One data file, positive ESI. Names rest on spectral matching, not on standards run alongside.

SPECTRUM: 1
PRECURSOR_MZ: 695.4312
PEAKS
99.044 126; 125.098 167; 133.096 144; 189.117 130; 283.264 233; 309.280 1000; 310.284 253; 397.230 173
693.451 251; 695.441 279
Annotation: Unknown. Retention time: 7.0 min.

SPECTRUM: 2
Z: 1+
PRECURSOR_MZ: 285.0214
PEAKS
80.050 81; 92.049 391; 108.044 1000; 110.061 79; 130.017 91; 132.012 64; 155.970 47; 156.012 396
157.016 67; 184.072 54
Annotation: [M+H]+ of C10H9ClN4O2S. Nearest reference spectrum Sulfachloropyridazine, Nc1ccc(S(=O)(=O)Nc2ccc(Cl)nn2)cc1; the fit is partial, so an isomer is as likely. Compound class: Benzene and substituted derivatives. Retention time: 2.6 min.
Fragment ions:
- 80.050 = C5H6N+
- 92.049 = C6H6N+ (C4H4ClN3O2S lost)
- 108.044 = C6H6NO+ (C4H4ClN3OS lost)
- 110.061 = C6H8NO+ (C4H2ClN3OS lost)
- 130.017 = C4H5ClN3+ (C6H5NO2S lost)
- 156.012 = C6H6NO2S+ (C4H4ClN3 lost)

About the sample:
Sample origin: Homo sapiens
Mass spectrometer: maXis
Study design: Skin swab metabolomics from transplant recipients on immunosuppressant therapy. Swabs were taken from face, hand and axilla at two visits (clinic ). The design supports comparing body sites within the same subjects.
Sample: extract: methanol 100%; material: face skin swab; treatment: immunosuppressant therapy after organ transplant; clinical group: transplant recipients, chronic illness; time: lab visit; method: reverse phase C18, ESI positive, maXis Impact HD; side: Right
Dataset: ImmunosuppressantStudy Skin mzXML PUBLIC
